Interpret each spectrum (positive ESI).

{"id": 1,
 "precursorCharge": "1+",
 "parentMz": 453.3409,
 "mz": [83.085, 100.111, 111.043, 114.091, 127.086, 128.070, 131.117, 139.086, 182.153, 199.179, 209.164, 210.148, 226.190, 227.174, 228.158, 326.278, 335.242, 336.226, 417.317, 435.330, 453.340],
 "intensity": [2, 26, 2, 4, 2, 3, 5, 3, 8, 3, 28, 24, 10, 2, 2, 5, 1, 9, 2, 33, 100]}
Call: Composition C24H45N4O4+; not identified further. Confidence 1.00. Observed at 4.4 min.
Assigned peaks: 453.340: C24H45N4O4+ precursor | 435.330: C24H43N4O3+ (loss of H2O) | 336.226: C18H30N3O3+ | 335.242: C18H31N4O2+ | 326.278: C18H36N3O2+ | 228.158: C12H22NO3+ | 227.174: C12H23N2O2+ | 226.190: C12H24N3O+ | 210.148: C12H20NO2+ | 209.164: C12H21N2O+ | 199.179: C11H23N2O+ | 182.153: C11H20NO+ | 139.086: C7H11N2O+ | 131.117: C6H15N2O+ | 128.070: C6H10NO2+ | 127.086: C6H11N2O+ | 114.091: C6H12NO+ | 111.043: C6H7O2+ | 100.111: C6H14N+ | 83.085: C6H11+

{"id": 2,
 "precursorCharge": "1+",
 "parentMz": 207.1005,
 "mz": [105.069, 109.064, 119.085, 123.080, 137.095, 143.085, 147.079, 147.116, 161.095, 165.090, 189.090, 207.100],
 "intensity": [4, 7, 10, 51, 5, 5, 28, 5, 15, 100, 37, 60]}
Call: Composition C12H15O3+; not identified further. Confidence 1.00. Observed at 4.5 min.
Assigned peaks: 207.100: C12H15O3+ precursor | 189.090: C12H13O2+ (loss of H2O) | 165.090: C10H13O2+ (loss of C2H2O) | 161.095: C11H13O+ (loss of CH2O2) | 147.079: C10H11O+ (loss of C2H4O2) | 143.085: C11H11+ (loss of CH2O2 + H2O) | 137.095: C9H13O+ (loss of C3H2O2) | 123.080: C8H11O+ (loss of C4H4O2) | 119.085: C9H11+ (loss of C3H4O3) | 109.064: C7H9O+ (loss of C5H6O2) | 105.069: C8H9+

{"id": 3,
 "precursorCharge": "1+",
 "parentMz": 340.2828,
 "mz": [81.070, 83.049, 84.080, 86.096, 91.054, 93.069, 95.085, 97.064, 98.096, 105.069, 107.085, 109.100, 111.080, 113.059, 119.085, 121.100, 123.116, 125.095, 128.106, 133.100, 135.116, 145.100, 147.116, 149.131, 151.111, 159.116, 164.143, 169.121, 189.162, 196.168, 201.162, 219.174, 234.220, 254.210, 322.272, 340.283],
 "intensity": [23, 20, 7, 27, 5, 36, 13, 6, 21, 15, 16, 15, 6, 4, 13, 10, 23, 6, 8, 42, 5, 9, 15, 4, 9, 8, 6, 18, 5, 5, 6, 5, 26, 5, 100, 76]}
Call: Ion C20H38NO3+, likely [M+H]+ of C20H37NO3; structure open. Confidence 0.96. Observed at 4.5 min.
Assigned peaks: 340.283: C20H38NO3+ precursor | 322.272: C20H36NO2+ (loss of H2O) | 254.210: C15H28NO2+ (loss of C5H10O) | 234.220: C16H28N+ | 196.168: C12H22NO+ | 169.121: C10H17O2+ | 164.143: C11H18N+ | 159.116: C12H15+ | 151.111: C10H15O+ | 149.131: C11H17+ | 147.116: C11H15+ | 145.100: C11H13+ | 135.116: C10H15+ | 133.100: C10H13+ | 128.106: C7H14NO+ | 125.095: C8H13O+ | 123.116: C9H15+ | 121.100: C9H13+ | 119.085: C9H11+ | 113.059: C6H9O2+ | 111.080: C7H11O+ | 109.100: C8H13+ | 107.085: C8H11+ | 105.069: C8H9+ | 98.096: C6H12N+ | 97.064: C6H9O+ | 95.085: C7H11+ | 93.069: C7H9+ | 91.054: C7H7+ | 86.096: C5H12N+ | 84.080: C5H10N+ | 83.049: C5H7O+ | 81.070: C6H9+

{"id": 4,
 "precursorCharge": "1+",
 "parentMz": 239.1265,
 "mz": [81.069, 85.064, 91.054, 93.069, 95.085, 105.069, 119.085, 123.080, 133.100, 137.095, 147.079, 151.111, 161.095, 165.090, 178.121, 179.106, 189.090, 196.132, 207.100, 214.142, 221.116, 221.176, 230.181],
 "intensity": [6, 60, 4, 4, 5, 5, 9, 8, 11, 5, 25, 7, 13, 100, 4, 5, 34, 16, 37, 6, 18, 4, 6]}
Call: Composition C13H19O4+; not identified further. Confidence 1.00. Observed at 4.5 min.
Assigned peaks: 221.116: C13H17O3+ (loss of H2O) | 207.100: C12H15O3+ (loss of CH4O) | 189.090: C12H13O2+ (loss of CH6O2) | 179.106: C11H15O2+ (loss of C2H4O2) | 165.090: C10H13O2+ (loss of C3H6O2) | 161.095: C11H13O+ (loss of C2H6O3) | 151.111: C10H15O+ (loss of C3H4O3) | 147.079: C10H11O+ (loss of C3H8O3) | 137.095: C9H13O+ | 133.100: C10H13+ | 123.080: C8H11O+ | 119.085: C9H11+ | 105.069: C8H9+ | 95.085: C7H11+ | 93.069: C7H9+ | 91.054: C7H7+ | 85.064: C5H9O+ | 81.069: C6H9+

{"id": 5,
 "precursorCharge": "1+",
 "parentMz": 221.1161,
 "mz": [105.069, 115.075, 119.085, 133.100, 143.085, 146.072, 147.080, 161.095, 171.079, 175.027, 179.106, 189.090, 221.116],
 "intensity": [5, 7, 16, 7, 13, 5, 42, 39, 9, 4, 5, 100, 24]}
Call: Composition C13H17O3+; not identified further. Confidence 1.00. Observed at 4.5 min.
Assigned peaks: 221.116: C13H17O3+ precursor | 189.090: C12H13O2+ (loss of CH4O) | 179.106: C11H15O2+ (loss of C2H2O) | 171.079: C12H11O+ (loss of CH6O2) | 161.095: C11H13O+ (loss of C2H4O2) | 147.080: C10H11O+ (loss of C3H6O2) | 143.085: C11H11+ (loss of C2H6O3) | 133.100: C10H13+ (loss of C3H4O3) | 119.085: C9H11+ | 115.075: C6H11O2+ | 105.069: C8H9+

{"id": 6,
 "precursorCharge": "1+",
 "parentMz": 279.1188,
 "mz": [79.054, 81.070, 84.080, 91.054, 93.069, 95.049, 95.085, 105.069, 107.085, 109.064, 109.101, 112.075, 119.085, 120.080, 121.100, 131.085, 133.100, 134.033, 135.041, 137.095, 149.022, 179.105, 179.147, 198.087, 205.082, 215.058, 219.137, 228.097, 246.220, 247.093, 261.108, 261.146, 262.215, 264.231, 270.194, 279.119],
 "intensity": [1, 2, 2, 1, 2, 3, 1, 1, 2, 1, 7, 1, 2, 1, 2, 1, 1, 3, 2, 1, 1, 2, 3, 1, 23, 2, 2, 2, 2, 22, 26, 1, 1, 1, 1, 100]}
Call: Ion C13H20NaO5+, likely [M+Na]+ of C13H20O5; structure open. Confidence 0.97. Observed at 4.5 min.
Assigned peaks: 279.119: C13H20NaO5+ precursor | 261.108: C13H18NaO4+ (loss of H2O) | 247.093: C12H16NaO4+ (loss of CH4O) | 205.082: C10H14NaO3+ (loss of C3H6O2) | 179.105: C11H15O2+ | 149.022: C8H5O3+ | 137.095: C9H13O+ | 135.041: C6H8NaO2+ | 133.100: C10H13+ | 131.085: C10H11+ | 121.100: C9H13+ | 119.085: C9H11+ | 109.101: C8H13+ | 109.064: C7H9O+ | 107.085: C8H11+ | 105.069: C8H9+ | 95.085: C7H11+ | 95.049: C6H7O+ | 93.069: C7H9+ | 91.054: C7H7+ | 81.070: C6H9+ | 79.054: C6H7+

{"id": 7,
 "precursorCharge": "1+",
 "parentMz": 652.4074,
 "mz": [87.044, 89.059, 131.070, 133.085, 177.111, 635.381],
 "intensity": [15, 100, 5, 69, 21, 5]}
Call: [M+NH4]+ of C28H58O15. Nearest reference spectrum HO-PEG14-OH, OCCOCCOCCOCCOCCOCCOCCOCCOCCOCCOCCOCCOCCOCCO; the fit is partial, so an isomer is as likely. Observed at 4.6 min.
Assigned peaks: 177.111: C8H17O4+ | 133.085: C6H13O3+ | 131.070: C6H11O3+ | 89.059: C4H9O2+ | 87.044: C4H7O2+

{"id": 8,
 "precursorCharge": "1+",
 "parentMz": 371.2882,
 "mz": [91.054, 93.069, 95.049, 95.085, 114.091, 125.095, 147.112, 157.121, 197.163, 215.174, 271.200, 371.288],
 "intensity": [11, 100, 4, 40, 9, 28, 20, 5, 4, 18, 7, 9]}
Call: Ion C20H39N2O4+, likely [M+H]+ of C20H38N2O4; structure open. Confidence 0.88. Observed at 4.6 min.
Assigned peaks: 371.288: C20H39N2O4+ precursor | 271.200: C14H27N2O3+ | 215.174: C11H23N2O2+ | 197.163: C11H21N2O+ | 157.121: C9H17O2+ | 147.112: C6H15N2O2+ | 125.095: C8H13O+ | 114.091: C6H12NO+ | 95.085: C7H11+ | 95.049: C6H7O+ | 93.069: C7H9+ | 91.054: C7H7+

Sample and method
Source given for the study: environmental samples
Acquired on: Q Exactive
Preparation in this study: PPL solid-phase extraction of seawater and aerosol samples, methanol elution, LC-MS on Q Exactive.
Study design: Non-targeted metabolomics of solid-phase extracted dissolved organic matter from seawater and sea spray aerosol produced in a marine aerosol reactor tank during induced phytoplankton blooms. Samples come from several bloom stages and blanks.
Time: bloom 1
Extract: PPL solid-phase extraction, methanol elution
Title: IIN - MART2018 Sea Spray Aerosol
